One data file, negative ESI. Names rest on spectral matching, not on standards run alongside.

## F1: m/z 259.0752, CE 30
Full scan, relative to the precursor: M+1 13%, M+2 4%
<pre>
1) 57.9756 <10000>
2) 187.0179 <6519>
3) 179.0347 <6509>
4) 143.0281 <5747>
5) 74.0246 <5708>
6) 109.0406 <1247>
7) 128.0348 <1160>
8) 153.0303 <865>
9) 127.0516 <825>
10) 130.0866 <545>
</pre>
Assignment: Tentative composition C10H15N2O4S-. It comes off at 210 s.
Assigned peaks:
- 187.0179 = C6H7N2O3S- (loss of C4H8O)
- 179.0347 = C9H7O4- (loss of CH8N2S)
- 153.0303 = C6H5N2O3- (loss of C4H10OS)
- 143.0281 = C5H7N2OS- (loss of C5H8O3)
- 130.0866 = C6H12NO2- (loss of C4H3NO2S)
- 128.0348 = C5H6NO3- (loss of C5H9NOS)
- 127.0516 = C5H7N2O2- (loss of C5H8O2S)
- 109.0406 = C5H5N2O- (loss of C5H10O3S)
- 74.0246 = C2H4NO2- (loss of C8H11NO2S)
- 57.9756 = CNS-

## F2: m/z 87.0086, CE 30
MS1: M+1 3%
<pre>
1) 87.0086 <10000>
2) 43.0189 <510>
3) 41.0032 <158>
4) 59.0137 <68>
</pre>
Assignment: Ion formula C3H3O3-; adduct and structure open. It comes off at 210 s.
Assigned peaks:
- 87.0086 = precursor
- 59.0137 = C2H3O2- (loss of CO)
- 43.0189 = C2H3O- (loss of CO2)
- 41.0032 = C2HO- (loss of CH2O2)

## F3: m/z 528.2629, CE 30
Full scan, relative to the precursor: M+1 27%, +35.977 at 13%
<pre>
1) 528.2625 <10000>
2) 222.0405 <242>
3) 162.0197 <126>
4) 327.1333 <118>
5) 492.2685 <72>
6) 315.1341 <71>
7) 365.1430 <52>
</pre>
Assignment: Level 4: C24H37F2N5O6 | [M-H]-. It comes off at 210 s.
Assigned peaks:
- 528.2625 = precursor
- 365.1430 = C17H19F2N4O3- (loss of C7H17NO3)
- 327.1333 = C13H18FN5O4-•
- 315.1341 = C17H19N2O4-

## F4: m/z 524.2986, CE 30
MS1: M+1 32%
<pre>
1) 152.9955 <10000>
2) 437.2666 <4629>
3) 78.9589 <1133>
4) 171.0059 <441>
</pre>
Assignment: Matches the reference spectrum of LPS 18:0: C24H48NO9P, ion [M-H]-. It comes off at 211 s.
Assigned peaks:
- 437.2666 = C21H42O7P- (loss of C3H5NO2)
- 171.0059 = C3H8O6P-
- 152.9955 = C3H6O5P-
- 78.9589 = O3P-

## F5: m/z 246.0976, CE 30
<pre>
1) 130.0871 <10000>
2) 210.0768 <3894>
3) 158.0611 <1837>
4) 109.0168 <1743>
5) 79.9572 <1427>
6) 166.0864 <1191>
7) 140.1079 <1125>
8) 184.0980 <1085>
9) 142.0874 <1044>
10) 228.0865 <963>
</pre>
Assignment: Ion C10H16NO6-, likely [M-H]- of C10H17NO6; structure open. Class: Carboxylic acids and derivatives. It comes off at 212 s.
Structure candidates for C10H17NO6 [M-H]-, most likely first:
- CCC(C)C(NC(=O)CC(O)C(=O)O)C(=O)O: 23%
- CCC(C)C(NC(=O)C(O)CC(=O)O)C(=O)O (in silico): 5%
- not listed: 72%
Assigned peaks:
- 228.0865 = C10H14NO5- (loss of H2O)
- 210.0768 = C10H12NO4- (loss of 2 H2O)
- 184.0980 = C9H14NO3- (loss of CH2O3)
- 166.0864 = C9H12NO2- (loss of CH4O4)
- 142.0874 = C7H12NO2- (loss of C3H4O4)
- 140.1079 = C8H14NO- (loss of C2H2O5)
- 130.0871 = C6H12NO2- (loss of C4H4O4)
- 109.0168 = C5H3NO2-•

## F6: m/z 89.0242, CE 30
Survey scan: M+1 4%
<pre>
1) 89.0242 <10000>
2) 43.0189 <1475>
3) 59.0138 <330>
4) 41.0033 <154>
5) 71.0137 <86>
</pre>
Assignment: Ion formula C3H5O3-; adduct and structure open. May be an in-source fragment. It comes off at 213 s.
Assigned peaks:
- 89.0242 = precursor
- 71.0137 = C3H3O2- (loss of H2O)
- 59.0138 = C2H3O2- (loss of CH2O)
- 43.0189 = C2H3O- (loss of CH2O2)
- 41.0033 = C2HO- (loss of CH4O2)

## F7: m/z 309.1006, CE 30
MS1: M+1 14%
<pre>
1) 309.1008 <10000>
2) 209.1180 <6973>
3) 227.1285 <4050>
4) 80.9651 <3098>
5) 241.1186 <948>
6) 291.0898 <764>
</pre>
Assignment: Ion formula C12H21O7S-; adduct and structure open. It comes off at 213 s.
Assigned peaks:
- 309.1008 = precursor
- 291.0898 = C12H19O6S- (loss of H2O)
- 227.1285 = C12H19O4- (loss of H2O3S)
- 209.1180 = C12H17O3- (loss of H4O4S)
- 80.9651 = HO3S-

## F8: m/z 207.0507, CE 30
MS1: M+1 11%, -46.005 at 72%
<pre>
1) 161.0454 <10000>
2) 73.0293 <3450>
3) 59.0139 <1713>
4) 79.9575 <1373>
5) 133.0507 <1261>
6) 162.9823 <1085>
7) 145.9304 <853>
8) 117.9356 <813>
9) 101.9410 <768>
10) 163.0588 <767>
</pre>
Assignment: Ion formula C7H11O7-; adduct and structure open. It comes off at 214 s.
Assigned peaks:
- 161.0454 = C6H9O5- (loss of CH2O2)
- 133.0507 = C5H9O4- (loss of C2H2O3)
- 73.0293 = C3H5O2- (loss of C4H6O5)
- 59.0139 = C2H3O2- (loss of C5H8O5)

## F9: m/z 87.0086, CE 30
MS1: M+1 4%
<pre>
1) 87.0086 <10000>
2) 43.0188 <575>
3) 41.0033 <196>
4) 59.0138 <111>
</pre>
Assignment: Ion formula C3H3O3-; adduct and structure open. It comes off at 214 s.
Assigned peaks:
- 87.0086 = precursor
- 59.0138 = C2H3O2- (loss of CO)
- 43.0188 = C2H3O- (loss of CO2)
- 41.0033 = C2HO- (loss of CH2O2)

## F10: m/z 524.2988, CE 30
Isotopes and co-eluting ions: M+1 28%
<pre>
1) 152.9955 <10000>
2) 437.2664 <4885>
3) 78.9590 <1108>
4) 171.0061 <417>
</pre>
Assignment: [M-H]- of LPS 18:0, C24H48NO9P; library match, given at the level the spectrum supports. It comes off at 215 s.
Assigned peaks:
- 437.2664 = C21H42O7P- (loss of C3H5NO2)
- 171.0061 = C3H8O6P-
- 152.9955 = C3H6O5P-
- 78.9590 = O3P-

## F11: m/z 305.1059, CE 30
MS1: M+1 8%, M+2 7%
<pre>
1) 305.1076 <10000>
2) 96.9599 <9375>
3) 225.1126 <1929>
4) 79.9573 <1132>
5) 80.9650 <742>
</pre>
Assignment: Ion C13H21O6S-, likely [M-H]- of C13H22O6S; structure open. It comes off at 215 s.
Assigned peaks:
- 305.1076 = precursor
- 225.1126 = C12H17O4- (loss of CH4O2S)
- 96.9599 = HO4S-
- 80.9650 = HO3S-

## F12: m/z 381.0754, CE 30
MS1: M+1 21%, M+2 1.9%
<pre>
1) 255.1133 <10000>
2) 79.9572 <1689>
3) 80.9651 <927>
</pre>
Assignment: Best formula C16H18N2O7S as [M-H]-; not identified further. It comes off at 216 s.
Assigned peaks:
- 255.1133 = C15H15N2O2- (loss of CH2O5S)
- 80.9651 = HO3S-

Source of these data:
Organism: Mus musculus
Acquired on: Thermo Orbitrap Exploris 120
Strain: C57BL/6J
Time: 8 weeks
Dose: 24 mg/kg
Treatment: sodium fluoride (gavage)
Material: ileal contents
Extract: 80% methanol-water
Study: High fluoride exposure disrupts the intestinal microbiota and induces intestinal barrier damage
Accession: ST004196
